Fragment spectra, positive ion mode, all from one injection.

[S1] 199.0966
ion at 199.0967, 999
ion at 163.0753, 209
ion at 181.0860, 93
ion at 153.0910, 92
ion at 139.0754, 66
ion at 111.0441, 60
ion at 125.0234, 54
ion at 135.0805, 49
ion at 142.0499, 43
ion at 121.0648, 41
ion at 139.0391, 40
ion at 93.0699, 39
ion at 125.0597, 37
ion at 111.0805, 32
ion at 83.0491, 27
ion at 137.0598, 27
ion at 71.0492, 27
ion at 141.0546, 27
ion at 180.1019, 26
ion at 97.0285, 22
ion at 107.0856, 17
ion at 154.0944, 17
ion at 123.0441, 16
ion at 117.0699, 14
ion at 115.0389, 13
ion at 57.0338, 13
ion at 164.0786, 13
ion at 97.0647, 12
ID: Likely formula C10H14O4 ([M+H]+, ion C10H15O4+). RT 0.9 min.

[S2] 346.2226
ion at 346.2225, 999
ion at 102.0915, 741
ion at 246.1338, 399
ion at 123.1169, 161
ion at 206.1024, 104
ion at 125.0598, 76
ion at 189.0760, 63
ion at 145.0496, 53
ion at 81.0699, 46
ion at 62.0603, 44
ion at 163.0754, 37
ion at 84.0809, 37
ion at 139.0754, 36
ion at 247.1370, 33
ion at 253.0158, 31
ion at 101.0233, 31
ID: Likely formula C17H31NO6 ([M+H]+, ion C17H32NO6+). RT 0.8 min.
Possible structures for C17H31NO6 [M+H]+ (probability): CC1(C)CC(O)CC(C)(C)N1CCOC(=O)CCC(=O)OCCO (in silico): 0.16 | COC(=O)CC(OCCN1C(C)(C)CC(O)CC1(C)C)C(=O)OC: 0.03 | none of these: 0.81

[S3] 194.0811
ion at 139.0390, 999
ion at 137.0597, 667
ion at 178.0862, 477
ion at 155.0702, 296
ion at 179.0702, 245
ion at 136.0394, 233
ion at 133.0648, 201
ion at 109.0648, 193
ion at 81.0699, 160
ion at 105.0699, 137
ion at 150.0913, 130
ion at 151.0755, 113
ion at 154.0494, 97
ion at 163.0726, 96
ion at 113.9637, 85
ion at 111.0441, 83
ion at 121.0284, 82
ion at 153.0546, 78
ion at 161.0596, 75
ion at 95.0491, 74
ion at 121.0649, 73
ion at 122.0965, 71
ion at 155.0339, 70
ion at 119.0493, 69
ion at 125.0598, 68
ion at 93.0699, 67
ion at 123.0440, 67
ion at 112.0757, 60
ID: The ion is C10H12NO3+. RT 1.0 min.

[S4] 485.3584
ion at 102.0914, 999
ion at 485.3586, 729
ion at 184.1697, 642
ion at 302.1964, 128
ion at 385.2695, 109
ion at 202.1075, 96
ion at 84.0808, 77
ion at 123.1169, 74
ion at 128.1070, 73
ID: Likely formula C26H48N2O6 ([M+H]+, ion C26H49N2O6+). RT 0.9 min.
Possible structures for C26H48N2O6 [M+H]+ (probability): CC1(C)CC(OC(=O)CCC(=O)OC2CC(C)(C)N(CCO)C(C)(C)C2)CC(C)(C)N1CCO: 0.49 | CCON1C(C)(C)CC(OC(=O)CCC(=O)OC2CC(C)(C)N(OCC)C(C)(C)C2)CC1(C)C: 0.05 | none of these: 0.46

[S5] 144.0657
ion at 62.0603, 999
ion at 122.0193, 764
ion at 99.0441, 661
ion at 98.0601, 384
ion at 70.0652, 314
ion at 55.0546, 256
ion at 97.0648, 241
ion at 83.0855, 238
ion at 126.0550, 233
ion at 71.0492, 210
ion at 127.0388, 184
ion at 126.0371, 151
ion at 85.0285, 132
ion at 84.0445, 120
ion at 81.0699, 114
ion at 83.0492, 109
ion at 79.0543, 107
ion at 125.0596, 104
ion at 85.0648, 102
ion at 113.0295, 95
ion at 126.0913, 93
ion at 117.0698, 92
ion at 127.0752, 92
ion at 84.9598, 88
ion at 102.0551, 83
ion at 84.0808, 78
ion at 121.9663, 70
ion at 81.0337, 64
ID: The ion is C6H10NO3+. RT 0.5 min.

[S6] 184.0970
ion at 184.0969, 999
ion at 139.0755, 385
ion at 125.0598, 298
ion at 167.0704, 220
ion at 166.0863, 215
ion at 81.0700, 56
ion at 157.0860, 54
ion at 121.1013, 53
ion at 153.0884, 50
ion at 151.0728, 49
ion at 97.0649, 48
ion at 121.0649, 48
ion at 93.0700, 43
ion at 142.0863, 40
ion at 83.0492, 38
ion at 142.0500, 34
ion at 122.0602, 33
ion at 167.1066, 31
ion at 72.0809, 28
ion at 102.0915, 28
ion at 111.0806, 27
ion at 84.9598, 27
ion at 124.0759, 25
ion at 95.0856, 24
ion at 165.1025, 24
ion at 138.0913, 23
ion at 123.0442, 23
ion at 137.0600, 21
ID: Likely formula C9H13NO3 ([M+H]+, ion C9H14NO3+). RT 0.8 min.
Possible structures for C9H13NO3 [M+H]+ (probability): 3-Aipta, CC(=O)C1=C(O)C(C(C)C)NC1=O: 0.19 | none of these: 0.81

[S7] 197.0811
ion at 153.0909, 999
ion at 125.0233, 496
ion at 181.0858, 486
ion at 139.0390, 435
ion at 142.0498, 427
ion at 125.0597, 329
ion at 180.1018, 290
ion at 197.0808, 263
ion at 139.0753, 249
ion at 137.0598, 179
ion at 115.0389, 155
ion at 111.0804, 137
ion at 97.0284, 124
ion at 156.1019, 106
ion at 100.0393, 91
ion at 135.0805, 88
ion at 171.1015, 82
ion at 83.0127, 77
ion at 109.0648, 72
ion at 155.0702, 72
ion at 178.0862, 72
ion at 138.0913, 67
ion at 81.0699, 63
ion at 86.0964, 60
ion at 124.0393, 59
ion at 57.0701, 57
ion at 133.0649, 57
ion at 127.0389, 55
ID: The ion is C10H13O4+. RT 0.8 min.

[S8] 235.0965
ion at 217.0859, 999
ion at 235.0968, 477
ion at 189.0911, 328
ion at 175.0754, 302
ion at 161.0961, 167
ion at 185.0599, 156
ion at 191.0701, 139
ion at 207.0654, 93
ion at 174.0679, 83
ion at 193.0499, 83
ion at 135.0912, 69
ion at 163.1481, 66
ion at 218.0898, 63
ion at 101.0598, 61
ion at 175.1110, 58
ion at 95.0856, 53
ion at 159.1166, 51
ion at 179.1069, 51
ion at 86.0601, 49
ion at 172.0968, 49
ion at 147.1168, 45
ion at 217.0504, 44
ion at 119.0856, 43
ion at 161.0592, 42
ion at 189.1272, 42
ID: Likely formula C13H14O4 ([M+H]+, ion C13H15O4+). RT 0.6 min.

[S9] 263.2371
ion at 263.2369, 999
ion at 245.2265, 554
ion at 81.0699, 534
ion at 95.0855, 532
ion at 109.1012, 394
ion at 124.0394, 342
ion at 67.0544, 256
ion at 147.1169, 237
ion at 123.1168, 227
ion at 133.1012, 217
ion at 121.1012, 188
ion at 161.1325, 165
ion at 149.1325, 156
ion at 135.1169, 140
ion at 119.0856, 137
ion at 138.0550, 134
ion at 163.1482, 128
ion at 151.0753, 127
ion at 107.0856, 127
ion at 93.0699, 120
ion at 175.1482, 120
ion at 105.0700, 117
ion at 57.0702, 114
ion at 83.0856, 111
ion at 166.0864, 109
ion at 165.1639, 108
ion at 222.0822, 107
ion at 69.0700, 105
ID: The ion is C18H31O+. Class: Fatty Acyls. RT 0.9 min.

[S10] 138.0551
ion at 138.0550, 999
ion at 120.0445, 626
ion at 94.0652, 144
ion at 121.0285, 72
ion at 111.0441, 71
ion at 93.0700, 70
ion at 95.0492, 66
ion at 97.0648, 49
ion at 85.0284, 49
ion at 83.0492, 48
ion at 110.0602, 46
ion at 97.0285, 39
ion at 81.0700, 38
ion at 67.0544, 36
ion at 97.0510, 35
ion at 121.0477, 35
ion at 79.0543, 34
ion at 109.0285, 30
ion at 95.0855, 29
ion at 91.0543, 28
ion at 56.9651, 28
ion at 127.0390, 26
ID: The ion is C7H8NO2+. RT 0.6 min.

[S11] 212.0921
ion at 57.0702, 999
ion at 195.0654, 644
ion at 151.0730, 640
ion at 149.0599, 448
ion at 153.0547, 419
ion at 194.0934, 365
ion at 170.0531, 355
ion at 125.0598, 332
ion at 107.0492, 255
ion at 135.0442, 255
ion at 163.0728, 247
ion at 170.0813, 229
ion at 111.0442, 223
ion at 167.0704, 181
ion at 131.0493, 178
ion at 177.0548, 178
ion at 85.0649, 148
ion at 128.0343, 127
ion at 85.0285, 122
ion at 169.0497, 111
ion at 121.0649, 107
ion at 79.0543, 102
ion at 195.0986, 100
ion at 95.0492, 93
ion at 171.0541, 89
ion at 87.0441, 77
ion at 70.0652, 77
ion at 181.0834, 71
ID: The ion is C10H14NO4+. RT 0.8 min.

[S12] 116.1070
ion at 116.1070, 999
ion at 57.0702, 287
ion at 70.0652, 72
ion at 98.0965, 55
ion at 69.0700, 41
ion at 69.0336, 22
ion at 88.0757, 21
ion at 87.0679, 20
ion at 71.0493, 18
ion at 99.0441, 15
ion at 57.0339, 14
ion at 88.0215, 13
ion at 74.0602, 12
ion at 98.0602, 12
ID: The ion is C6H14NO+. Possibly formed in the source. RT 0.9 min.

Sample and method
Organism or sample type: Alternaria
Instrument: Q Exactive
Sample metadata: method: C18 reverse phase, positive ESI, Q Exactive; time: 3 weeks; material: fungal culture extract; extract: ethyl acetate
Title: Chemical and Genetic Fungal Diversity
Tags: LCMS, ALTERNARIA
MassIVE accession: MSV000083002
